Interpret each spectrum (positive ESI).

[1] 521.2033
131.0493 100 C9H7O+
163.0754 52 C10H11O2+
161.0599 11 C10H9O2+
477.1942 6
137.0599 3
103.0546 3
273.1308 3
147.0441 2
Call: Ion formula C26H33O11+; adduct and structure open. Estimated probability 1.00. Observed at 3.8 min.

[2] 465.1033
303.0500 100 C15H11O7+ (C6H10O5 lost)
303.1200 20
85.0290 8 C4H5O2+
127.0393 3 C6H7O3+
145.0499 2 C6H9O4+
73.0291 2
97.0291 2 C5H5O2+
Call: [M+H]+ of Hyperoside (C21H20O12); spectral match. O=c1c(OC2OC(CO)C(O)C(O)C2O)c(-c2ccc(O)c(O)c2)oc2cc(O)cc(O)c12 Ambiguous: Isoquercitroside (O=c1c(OC2OC(C(O)CO)C(O)C2O)c(-c2ccc(O)c(O)c2)oc2cc(O)cc(O)c12) fits too. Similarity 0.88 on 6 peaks. Observed at 4.1 min.

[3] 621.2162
621.2155 100 C28H38NaO14+ precursor
459.1622 21 C22H28NaO9+ (C6H10O5 lost)
381.1142 19 C16H22NaO9+
395.1306 18 C17H24NaO9+
232.0706 10 C11H13NaO4+•
205.0473 8 C9H10NaO4+
367.1020 3
249.0754 3 C13H13O5+
325.0511 3
386.0788 3
237.9704 3
99.8833 3
62.0318 2
126.0163 2
50.9913 2
142.0628 2
56.0355 2
Call: Ion C28H38NaO14+, likely [M+Na]+ of C28H38O14; structure open. Class: Lignan glycosides. Estimated probability 0.96. Observed at 4.1 min.
Structure candidates for C28H38O14 [M+Na]+, most likely first: COc1cc(C=CCO)cc(OC)c1OC(CO)C(O)c1cc(OC)c(OC2OC(CO)C(O)C(O)C2O)c(OC)c1: 0.44; COc1cc(C(O)C(COC2OC(CO)C(O)C(O)C2O)Oc2c(OC)cc(CC=CO)cc2OC)cc(OC)c1O: 0.04; COc1cc(OC(CO)C(O)c2cc(OC)c(OC3OC(CO)C(O)C(O)C3O)c(OC)c2)c(OC)cc1C=CCO: 0.04; not listed: 0.48

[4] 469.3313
469.3313 100 C30H45O4+ precursor
451.3206 39 C30H43O3+ (H2O lost)
433.3103 17 C30H41O2+ (2 H2O lost)
245.1539 12 C16H21O2+
421.3108 10 C29H41O2+ (CH4O2 lost)
159.1169 10
95.0861 9 C7H11+
147.1170 9 C11H15+
185.1326 8 C14H17+
149.1326 7
161.1326 7 C12H17+
393.2785 7 C27H37O2+ (C3H8O2 lost)
145.1013 7 C11H13+
201.1637 7 C15H21+
187.1483 7 C14H19+
121.1015 7 C9H13+
173.1327 7
107.0860 6 C8H11+
Call: Ion formula C30H45O4+; adduct and structure open. Estimated probability 1.00. Observed at 4.2 min.

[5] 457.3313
457.3314 100 C29H45O4+ precursor
439.3206 14 C29H43O3+ (H2O lost)
219.1382 13 C14H19O2+
233.1537 12 C15H21O2+
421.3101 10 C29H41O2+ (2 H2O lost)
215.1434 6 C15H19O+
403.2991 5 C29H39O+ (3 H2O lost)
201.1273 4 C14H17O+
203.1433 4 C14H19O+
109.1018 4 C8H13+
95.0861 4 C7H11+
121.1013 4 C9H13+
409.3088 3 C28H41O2+ (CH4O2 lost)
149.1327 3
185.1324 3 C14H17+
173.1321 3
161.1328 3 C12H17+
363.2682 3 C26H35O+ (C3H10O3 lost)
Call: Ion formula C29H45O4+; adduct and structure open. Estimated probability 1.00. Observed at 4.3 min.

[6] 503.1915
137.0598 100 C8H9O2+
311.1279 46 C19H19O4+ (C7H12O6 lost)
175.0755 42 C11H11O2+
323.1279 24 C20H19O4+ (C6H12O6 lost)
279.1017 23 C18H15O3+
161.0598 20 C10H9O2+
291.1013 17 C19H15O3+
251.1069 15 C17H15O2+
187.0755 14 C12H11O2+
199.0755 8 C13H11O2+
85.0291 6 C4H5O2+
247.0755 4
292.1097 4
259.0755 3
295.1312 3
263.1070 3
261.1497 2
179.0705 2
Call: Ion formula C26H31O10+; adduct and structure open. Estimated probability 1.00. Observed at 4.4 min.

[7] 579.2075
579.2076 100 C28H35O13+ precursor
167.0704 91 C9H11O3+
387.1437 63 C21H23O7+ (C7H12O6 lost)
417.1555 42 C22H25O8+ (C6H10O5 lost)
181.0495 27 C9H9O4+
233.0811 25 C13H13O4+
235.0966 19 C13H15O4+
173.0597 12 C11H9O2+
205.0859 4 C12H13O3+
399.1436 4 C22H23O7+ (C6H12O6 lost)
477.1436 3
137.0597 3
127.0387 3
411.0735 2
85.0291 2
314.0114 2
327.0233 2
185.2384 2
Call: Ion formula C28H35O13+; adduct and structure open. Class: Lignan glycosides. Estimated probability 1.00. Observed at 4.4 min.

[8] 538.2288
137.0599 100 C8H9O2+
311.1279 54 C19H19O4+
175.0755 42 C11H11O2+
161.0597 28 C10H9O2+
323.1283 20
279.1015 19 C18H15O3+
341.1384 15 C20H21O5+ (C6H15NO6 lost)
187.0754 9 C12H11O2+
329.1388 9 C19H21O5+
205.0859 7 C12H13O3+
291.1025 7 C19H15O3+
193.0858 7 C11H13O3+
149.0598 6 C9H9O2+
251.1066 6 C17H15O2+
85.0290 4 C4H5O2+
199.0752 3 C13H11O2+
179.0702 2
Call: [M+NH4]+ of C26H32O11. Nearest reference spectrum Dehydrodiconiferyl alcohol 4-O-beta-D-glucopyranoside, COc1cc(C2Oc3c(OC)cc(C=CCO)cc3C2CO)ccc1OC1OC(CO)C(O)C(O)C1O; the fit is partial, so an isomer is as likely. Belongs to Phenylpropanoids and polyketides / 2-arylbenzofuran flavonoids. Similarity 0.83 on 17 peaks. Observed at 4.4 min.

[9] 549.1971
177.0548 100 C10H9O3+
161.0599 32 C10H9O2+
193.0861 27 C11H13O3+
149.0598 15 C9H9O2+
85.0290 9 C4H5O2+
191.0700 7 C11H11O3+
207.0644 6 C11H11O4+
133.0650 6 C9H9O+
337.1072 5 C20H17O5+
167.0703 5 C9H11O3+
193.0498 5 C10H9O4+
215.0708 5 C13H11O3+
225.0757 4 C11H13O5+
233.0811 4 C13H13O4+
192.0778 4
127.0393 4
369.1336 4
549.1964 4 C27H33O12+ precursor
Call: Ion formula C27H33O12+; adduct and structure open. Estimated probability 1.00. Observed at 4.4 min.

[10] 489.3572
207.1744 100 C14H23O+
149.1326 64
189.1638 61
435.3260 53 C30H43O2+ (3 H2O lost)
201.1273 47 C14H17O+
423.3257 40 C29H43O2+ (CH6O3 lost)
453.3361 39 C30H45O3+ (2 H2O lost)
211.1482 32 C16H19+
173.1327 32
405.3152 28 C29H41O+ (CH8O4 lost)
215.1434 27 C15H19O+
233.1537 25 C15H21O2+
177.1639 24 C13H21+
187.1483 23 C14H19+
203.1431 23 C14H19O+
247.1696 22 C16H23O2+
199.1485 22 C15H19+
161.1326 21 C12H17+
Call: Ion formula C30H49O5+; adduct and structure open. Estimated probability 1.00. Observed at 4.6 min.

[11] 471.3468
453.3365 100 C30H45O3+ (H2O lost)
471.3471 91 C30H47O4+ precursor
435.3259 28 C30H43O2+ (2 H2O lost)
423.3257 14 C29H43O2+ (CH4O2 lost)
149.1326 8
417.3145 7 C30H41O+ (3 H2O lost)
189.1638 7
207.1746 7 C14H23O+
201.1274 7 C14H17O+
173.1325 6
215.1425 6 C15H19O+
107.0858 6 C8H11+
95.0860 5 C7H11+
233.1535 5 C15H21O2+
187.1479 5 C14H19+
199.1483 5 C15H19+
211.1483 5 C16H19+
197.1328 5 C15H17+
Call: Ion formula C30H47O4+; adduct and structure open. Class: Prenol lipids. Estimated probability 1.00. Observed at 4.6 min.

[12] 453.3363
453.3367 100 C30H45O3+ precursor
435.3257 47 C30H43O2+ (H2O lost)
189.1638 19
215.1433 16 C15H19O+
417.3159 16 C30H41O+ (2 H2O lost)
207.1745 15 C14H23O+
149.1327 15
201.1275 14 C14H17O+
187.1482 13 C14H19+
147.1168 13 C11H15+
107.0859 12 C8H11+
185.1324 12 C14H17+
423.3245 11 C29H43O2+ (CH2O lost)
159.1168 11
201.1641 10 C15H21+
197.1325 10 C15H17+
95.0861 10 C7H11+
109.1015 10 C8H13+
Call: Ion formula C30H45O3+; adduct and structure open. Estimated probability 1.00. Observed at 4.7 min.

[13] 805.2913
385.1278 100 C21H21O7+
643.2384 69 C33H39O13+ (C6H10O5 lost)
167.0704 62 C9H11O3+
181.0495 53 C9H9O4+
417.1539 28 C22H25O8+
357.1329 28 C20H21O6+
235.0965 22 C13H15O4+
387.1426 21 C21H23O7+
233.0814 19 C13H13O4+
415.1411 13 C22H23O8+
397.1258 11
205.0857 10 C12H13O3+
805.2896 9 C39H49O18+ precursor
209.0809 9 C11H13O4+
670.3309 8
234.0893 8
173.0596 8 C11H9O2+
191.0703 8 C11H11O3+
Call: Ion formula C39H49O18+; adduct and structure open. Class: Lignan glycosides. Estimated probability 0.94. Observed at 4.7 min.

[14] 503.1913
137.0598 100 C8H9O2+
175.0755 59 C11H11O2+
323.1278 39 C20H19O4+ (C6H12O6 lost)
311.1278 31 C19H19O4+ (C7H12O6 lost)
291.1016 22 C19H15O3+
161.0598 18 C10H9O2+
199.0754 18 C13H11O2+
85.0290 17 C4H5O2+
279.1016 15 C18H15O3+
163.0753 12 C10H11O2+
187.0755 9 C12H11O2+
251.1067 8 C17H15O2+
292.1097 7
263.1066 6 C18H15O2+
97.0289 5 C5H5O2+
127.0393 5 C6H7O3+
259.0754 5 C18H11O2+
295.1326 4 C19H19O3+
Call: Ion formula C26H31O10+; adduct and structure open. Estimated probability 1.00. Observed at 4.7 min.

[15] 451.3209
451.3209 100 C30H43O3+ precursor
433.3103 30 C30H41O2+ (H2O lost)
421.3101 11 C29H41O2+ (CH2O lost)
159.1169 9
109.1016 8 C8H13+
95.0861 8 C7H11+
415.2994 8 C30H39O+ (2 H2O lost)
201.1639 8 C15H21+
147.1169 8 C11H15+
121.1015 7 C9H13+
199.1484 7 C15H19+
187.1484 7 C14H19+
171.1167 7 C13H15+
189.1640 7
145.1013 6 C11H13+
173.1328 6
393.2791 6 C27H37O2+ (C3H6O lost)
161.1326 6 C12H17+
Call: Ion formula C30H43O3+; adduct and structure open. May be an in-source fragment. Estimated probability 0.99. Observed at 4.7 min.

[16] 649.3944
451.3206 100 C30H43O3+ (C6H14O7 lost)
469.3318 88 C30H45O4+ (C6H12O6 lost)
487.3424 63 C30H47O5+ (C6H10O5 lost)
433.3104 60
649.3943 44 C36H57O10+ precursor
421.3102 42 C29H41O2+
439.3210 42 C29H43O3+
245.1536 36 C16H21O2+
631.3843 31 C36H55O9+ (H2O lost)
263.1636 30 C16H23O3+
109.1017 24 C8H13+
149.1328 23
161.1328 21 C12H17+
173.1332 21
189.1638 20
159.1169 20
205.1586 20 C14H21O+
185.1327 20 C14H17+
Call: Ion formula C36H57O10+; adduct and structure open. Class: Prenol lipids. Estimated probability 1.00. Observed at 4.8 min.

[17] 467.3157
467.3158 100 C30H43O4+ precursor
449.3054 48 C30H41O3+ (H2O lost)
408.3021 26 C28H40O2+•
431.2949 19 C30H39O2+ (2 H2O lost)
109.1015 11 C8H13+
95.0860 11 C7H11+
189.1638 10
147.1168 9 C11H15+
201.1639 9 C15H21+
421.3108 9 C29H41O2+ (CH2O2 lost)
159.1169 9
149.1327 8
161.1326 8 C12H17+
173.1326 7
133.1014 7 C10H13+
437.3050 7 C29H41O3+ (CH2O lost)
377.2848 6 C27H37O+ (C3H6O3 lost)
121.1014 6 C9H13+
Call: Ion formula C30H43O4+; adduct and structure open. Estimated probability 1.00. Observed at 4.8 min.

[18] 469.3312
469.3315 100 C30H45O4+ precursor
451.3203 40 C30H43O3+ (H2O lost)
231.1380 19 C15H19O2+
439.3210 18 C29H43O3+ (CH2O lost)
433.3104 16 C30H41O2+ (2 H2O lost)
421.3102 12 C29H41O2+ (CH4O2 lost)
245.1538 11 C16H21O2+
147.1171 9 C11H15+
161.1325 8 C12H17+
173.1328 8
121.1013 8 C9H13+
185.1327 8 C14H17+
149.1324 7
201.1640 7 C15H21+
171.1171 7 C13H15+
213.1276 7 C15H17O+
109.1016 6 C8H13+
95.0860 6 C7H11+
Call: Ion formula C30H45O4+; adduct and structure open. Estimated probability 1.00. Observed at 4.8 min.

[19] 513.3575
215.1432 100 C15H19O+
435.3260 66 C30H43O2+ (C2H6O3 lost)
453.3362 65 C30H45O3+ (C2H4O2 lost)
495.3472 37 C32H47O4+ (H2O lost)
149.1326 24
229.1589 23 C16H21O+
189.1639 20
417.3151 20 C30H41O+ (C2H8O4 lost)
173.1324 19
513.3582 19 C32H49O5+ precursor
107.0859 17 C8H11+
213.1275 15 C15H17O+
199.1480 14 C15H19+
187.1483 13 C14H19+
207.1745 12 C14H23O+
211.1478 12 C16H19+
95.0861 12 C7H11+
177.1637 11 C13H21+
Call: Ion formula C32H49O5+; adduct and structure open. Estimated probability 1.00. Observed at 4.8 min.

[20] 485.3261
449.3054 100 C30H41O3+ (2 H2O lost)
467.3157 98 C30H43O4+ (H2O lost)
485.3261 94 C30H45O5+ precursor
426.3130 73 C28H42O3+•
95.0861 51 C7H11+
431.2946 46 C30H39O2+ (3 H2O lost)
408.3027 44 C28H40O2+•
243.1379 43 C16H19O2+
109.1015 39 C8H13+
161.1326 36 C12H17+
149.1327 35
159.1170 34
147.1170 33 C11H15+
173.1326 32
197.1328 31 C15H17+
261.1480 31 C16H21O3+
171.1169 31 C13H15+
145.1013 30 C11H13+
Call: Ion formula C30H45O5+; adduct and structure open. Estimated probability 1.00. Observed at 4.8 min.

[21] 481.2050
481.2051 100 C22H34NaO10+ precursor
289.0531 73 C9H14NaO9+ (C13H20O lost)
463.1953 16 C22H32NaO9+ (H2O lost)
437.2142 15 C21H34NaO8+ (CO2 lost)
271.0425 5 C9H12NaO8+
175.1485 4 C13H19+
245.0637 4 C8H14NaO7+
395.2033 3
419.2049 2
377.1945 2
65.0495 2
Call: Ion C22H34NaO10+, likely [M+Na]+ of C22H34O10; structure open. Estimated probability 0.99. Observed at 4.9 min.
Structure candidates for C22H34O10 [M+Na]+, most likely first: CC1=CC(O)CC(C)(C)C1C=CC(C)OC1OC(COC(=O)CC(=O)O)C(O)C(O)C1O (in silico): 0.10; CC1=C(C=CC(C)O)C(C)(C)CC(OC2OC(COC(=O)CC(=O)O)C(O)C(O)C2O)C1 (in silico): 0.04; not listed: 0.86

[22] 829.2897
829.2893 100 C39H50NaO18+ precursor
667.2376 40 C33H40NaO13+ (C6H10O5 lost)
381.1155 14 C16H22NaO9+
205.0473 12 C9H10NaO4+
395.1317 12 C17H24NaO9+
440.1439 9 C22H25NaO8+•
249.0741 4 C11H14NaO5+
411.1272 3
393.1143 3
412.0298 2
414.1281 2
160.9036 2
653.4434 2
219.0596 2
172.0768 2
247.2405 2
119.1560 2
84.9973 2
Call: Ion C39H50NaO18+, likely [M+Na]+ of C39H50O18; structure open. Class: Lignan glycosides. Estimated probability 0.97. Observed at 5.0 min.
Structure candidates for C39H50O18 [M+Na]+, most likely first: COc1cc(C2OCC3C(c4cc(OC)c(OC(CO)C(O)c5cc(OC)c(OC6OC(CO)C(O)C(O)C6O)c(OC)c5)c(OC)c4)OCC23)cc(OC)c1O: 0.29; COc1cc(C(O)C(CO)Oc2c(OC)cc(C3OCC4C(c5cc(OC)c(OC6OC(CO)C(O)C(O)C6O)c(OC)c5)OCC34)cc2OC)cc(OC)c1O: 0.07; COc1cc(C2OCC3C(c4cc(OC)c(OC(CO)C(O)c5ccc(OC)c(OC6OC(CO)C(O)C(O)C6O)c5OC)c(OC)c4)OCC23)cc(OC)c1O (in silico): 0.03; not listed: 0.61

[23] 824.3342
209.0810 100 C11H13O4+
191.0703 44 C11H11O3+
181.0498 22 C9H9O4+
417.1544 18 C22H25O8+
177.0548 16 C10H9O3+
181.0854 16 C10H13O3+
263.0914 15 C14H15O5+
149.0597 12 C9H9O2+
385.1275 10 C21H21O7+
167.0704 10 C9H11O3+
193.0862 6 C11H13O3+
235.0972 6 C13H15O4+
153.0914 5 C9H13O2+
219.1015 5 C13H15O3+
233.0816 4 C13H13O4+
93.0341 4
357.1349 3
399.1434 3
Call: Ion C39H54NO18+, likely [M+NH4]+ of C39H50O18; structure open. Class: Lignan glycosides. Estimated probability 0.98. Observed at 5.0 min.
Structure candidates for C39H50O18 [M+NH4]+, most likely first: COc1cc(C2OCC3C(c4cc(OC)c(OC(CO)C(O)c5cc(OC)c(OC6OC(CO)C(O)C(O)C6O)c(OC)c5)c(OC)c4)OCC23)cc(OC)c1O: 0.09; COc1cc(C(O)C(CO)Oc2c(OC)cc(C3OCC4C(c5cc(OC)c(OC6OC(CO)C(O)C(O)C6O)c(OC)c5)OCC34)cc2OC)cc(OC)c1O: 0.07; not listed: 0.84

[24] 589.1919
323.1278 100 C20H19O4+
137.0598 93 C8H9O2+
175.0754 92 C11H11O2+
439.3208 34
291.1016 29 C19H15O3+
163.0753 26 C10H11O2+
199.0753 22 C13H11O2+
311.1279 21 C19H19O4+
127.0392 19 C6H7O3+
161.0595 15 C10H9O2+
325.1436 12 C20H21O4+
85.0290 11 C4H5O2+
469.3311 10
159.0289 9 C6H7O5+
109.0287 9 C6H5O2+
451.3217 8
295.1326 7 C19H19O3+
263.1062 7 C18H15O2+
Call: Ion formula C29H33O13+; adduct and structure open. Estimated probability 0.99. Observed at 5.0 min.

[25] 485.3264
467.3160 100 C30H43O4+ (H2O lost)
449.3057 98 C30H41O3+ (2 H2O lost)
485.3267 93 C30H45O5+ precursor
426.3130 77 C28H42O3+•
95.0861 56 C7H11+
408.3024 55 C28H40O2+•
431.2946 47 C30H39O2+ (3 H2O lost)
109.1015 43 C8H13+
261.1481 42 C16H21O3+
149.1326 40
243.1379 36 C16H19O2+
111.0808 34 C7H11O+
197.1328 33 C15H17+
145.1014 32 C11H13+
377.2852 31 C27H37O+ (C3H8O4 lost)
161.1323 30 C12H17+
147.1170 30 C11H15+
159.1169 30
Call: Ion formula C30H45O5+; adduct and structure open. Estimated probability 1.00. Observed at 5.2 min.

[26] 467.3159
467.3159 100 C30H43O4+ precursor
449.3051 59 C30H41O3+ (H2O lost)
408.3026 32 C28H40O2+•
431.2950 24 C30H39O2+ (2 H2O lost)
95.0860 20 C7H11+
189.1639 19
109.1016 18 C8H13+
201.1639 16 C15H21+
147.1170 16 C11H15+
149.1326 16
161.1325 15 C12H17+
159.1168 15
173.1326 15
145.1013 14 C11H13+
187.1481 13 C14H19+
121.1013 13 C9H13+
157.1012 12 C12H13+
171.1168 12 C13H15+
Call: Ion formula C30H43O4+; adduct and structure open. Estimated probability 1.00. May be an in-source fragment of scan 25. Observed at 5.2 min.

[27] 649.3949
439.3207 100 C29H43O3+
457.3311 44 C29H45O4+ (C7H12O6 lost)
469.3315 30 C30H45O4+ (C6H12O6 lost)
613.3731 21 C36H53O8+ (2 H2O lost)
487.3422 20 C30H47O5+ (C6H10O5 lost)
451.3208 15 C30H43O3+ (C6H14O7 lost)
231.1383 12 C15H19O2+
185.1325 11 C14H17+
433.3100 10
201.1637 9 C15H21+
421.3099 9 C29H41O2+
159.1171 8
631.3809 7
149.0964 7 C10H13O+
393.2779 7 C27H37O2+
409.3101 6 C28H41O2+
173.1329 6
147.1171 5 C11H15+
Call: Ion formula C36H57O10+; adduct and structure open. Class: Prenol lipids. Estimated probability 1.00. Observed at 5.3 min.

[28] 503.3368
426.3132 100 C28H42O3+•
261.1484 83 C16H21O3+
467.3161 72 C30H43O4+ (2 H2O lost)
485.3269 71 C30H45O5+ (H2O lost)
449.3045 55 C30H41O3+ (3 H2O lost)
243.1381 48 C16H19O2+
279.1587 43 C16H23O4+
503.3378 42 C30H47O6+ precursor
183.1165 31 C14H15+
189.1639 31
215.1432 31 C15H19O+
197.1321 29 C15H17+
149.1328 24
431.2950 24 C30H39O2+ (H8O4 lost)
159.1166 23
95.0860 23 C7H11+
207.1752 22 C14H23O+
145.1010 22 C11H13+
Call: Ion formula C30H47O6+; adduct and structure open. Estimated probability 0.99. Observed at 5.4 min.

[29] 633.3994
439.3209 100 C29H43O3+ (C7H14O6 lost)
469.3315 34 C30H45O4+ (C6H12O5 lost)
457.3313 31 C29H45O4+ (C7H12O5 lost)
69.0342 31 C4H5O+
451.3203 18 C30H43O3+ (C6H14O6 lost)
487.3418 16 C30H47O5+ (C6H10O4 lost)
231.1380 14 C15H19O2+
433.3098 11
555.3673 9 C34H51O6+ (C2H6O3 lost)
421.3101 9 C29H41O2+
185.1326 9 C14H17+
393.2783 8 C27H37O2+
245.1537 7 C16H21O2+
149.0961 6 C10H13O+
161.1326 6 C12H17+
149.1325 5
201.1638 5 C15H21+
159.1168 5
Call: Ion formula C36H57O9+; adduct and structure open. Estimated probability 1.00. Observed at 5.8 min.

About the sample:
Source: Jeffersonia diphylla
MS platform: Orbitrap Fusion
Setting: botanical garden, adult live plants
Material: stem
Title: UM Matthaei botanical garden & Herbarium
